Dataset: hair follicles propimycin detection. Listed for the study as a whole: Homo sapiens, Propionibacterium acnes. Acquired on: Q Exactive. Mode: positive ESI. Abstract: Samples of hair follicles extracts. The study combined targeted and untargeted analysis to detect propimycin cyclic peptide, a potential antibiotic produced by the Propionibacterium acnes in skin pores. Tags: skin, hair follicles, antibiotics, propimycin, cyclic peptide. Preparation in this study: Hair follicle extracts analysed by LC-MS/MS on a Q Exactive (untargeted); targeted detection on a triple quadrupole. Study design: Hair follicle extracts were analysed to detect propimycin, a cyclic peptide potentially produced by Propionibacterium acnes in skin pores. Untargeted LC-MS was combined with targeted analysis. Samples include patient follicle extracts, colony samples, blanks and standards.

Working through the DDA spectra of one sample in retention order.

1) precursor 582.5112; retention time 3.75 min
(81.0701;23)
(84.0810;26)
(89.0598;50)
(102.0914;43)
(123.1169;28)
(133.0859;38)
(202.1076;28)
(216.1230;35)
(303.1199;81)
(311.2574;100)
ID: Composition C35H68NO5+; not identified further. Likely class: Glycerolipids.
Annotated peaks: m/z 311.2574 C19H35O3+; m/z 216.1230 C10H18NO4+; m/z 202.1076 C9H16NO4+; m/z 81.0701 C6H9+

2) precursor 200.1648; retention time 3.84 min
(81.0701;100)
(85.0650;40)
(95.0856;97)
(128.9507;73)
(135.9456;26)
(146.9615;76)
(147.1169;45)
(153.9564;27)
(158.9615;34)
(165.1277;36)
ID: Composition C11H22NO2+; not identified further.
Annotated peaks: m/z 165.1277 C11H17O+ (loss of H2O + NH3); m/z 147.1169 C11H15+ (loss of 2 H2O + NH3); m/z 95.0856 C7H11+; m/z 85.0650 C5H9O+; m/z 81.0701 C6H9+

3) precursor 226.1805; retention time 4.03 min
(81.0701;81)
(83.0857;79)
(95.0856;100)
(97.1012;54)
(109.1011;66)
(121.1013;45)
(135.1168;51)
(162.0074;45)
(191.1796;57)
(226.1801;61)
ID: Tentative composition C13H24NO2+.
Annotated peaks: m/z 226.1801 C13H24NO2+ (precursor); m/z 109.1011 C8H13+; m/z 97.1012 C7H13+; m/z 95.0856 C7H11+; m/z 83.0857 C6H11+; m/z 81.0701 C6H9+

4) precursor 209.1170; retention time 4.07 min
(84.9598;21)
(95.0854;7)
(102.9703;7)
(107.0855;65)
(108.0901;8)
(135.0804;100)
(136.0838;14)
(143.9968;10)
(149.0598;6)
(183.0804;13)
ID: Composition C12H17O3+; not identified further.
Annotated peaks: m/z 149.0598 C9H9O2+ (loss of C3H8O); m/z 135.0804 C9H11O+ (loss of C3H6O2); m/z 107.0855 C8H11+; m/z 95.0854 C7H11+

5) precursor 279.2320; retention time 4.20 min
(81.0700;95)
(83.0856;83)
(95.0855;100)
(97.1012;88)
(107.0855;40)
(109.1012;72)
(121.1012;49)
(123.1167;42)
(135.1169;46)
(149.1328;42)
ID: Composition C18H31O2+; not identified further. Possibly formed in the source.
Annotated peaks: m/z 109.1012 C8H13+; m/z 107.0855 C8H11+; m/z 97.1012 C7H13+; m/z 95.0855 C7H11+; m/z 83.0856 C6H11+; m/z 81.0700 C6H9+

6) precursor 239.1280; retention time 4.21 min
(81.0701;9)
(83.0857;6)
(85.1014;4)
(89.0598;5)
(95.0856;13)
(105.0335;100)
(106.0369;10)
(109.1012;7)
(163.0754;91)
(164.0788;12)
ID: Ion C13H19O4+, likely [M+H]+ of C13H18O4; structure open.
Annotated peaks: m/z 163.0754 C10H11O2+ (loss of C3H8O2); m/z 109.1012 C8H13+; m/z 105.0335 C7H5O+; m/z 95.0856 C7H11+; m/z 89.0598 C4H9O2+; m/z 85.1014 C6H13+; m/z 83.0857 C6H11+; m/z 81.0701 C6H9+
Structure candidates for C13H18O4 [M+H]+, most likely first: 2-[2-(2-methoxyethoxy)ethoxy]-1-phenylethanone, COCCOCCOCC(=O)c1ccccc1 (14%); 1-(2-hydroxypropoxy)propan-2-yl benzoate, CC(O)COCC(C)OC(=O)c1ccccc1 (9%); none of these (77%)

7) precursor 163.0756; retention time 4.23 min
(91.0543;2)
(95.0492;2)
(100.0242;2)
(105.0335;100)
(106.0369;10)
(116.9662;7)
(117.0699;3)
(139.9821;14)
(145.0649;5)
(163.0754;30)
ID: Composition C10H11O2+; not identified further. Possibly formed in the source.
Annotated peaks: m/z 163.0754 C10H11O2+ (precursor); m/z 145.0649 C10H9O+ (loss of H2O); m/z 105.0335 C7H5O+ (loss of C3H6O)

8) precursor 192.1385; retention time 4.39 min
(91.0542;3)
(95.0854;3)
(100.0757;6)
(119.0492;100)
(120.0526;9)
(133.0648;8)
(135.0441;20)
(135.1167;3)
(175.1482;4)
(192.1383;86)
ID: Composition C12H18NO+; not identified further. Likely class: Benzene and substituted derivatives.
Annotated peaks: m/z 192.1383 C12H18NO+ (precursor); m/z 133.0648 C9H9O+ (loss of C3H9N); m/z 119.0492 C8H7O+ (loss of C4H11N); m/z 100.0757 C5H10NO+ (loss of C7H8)
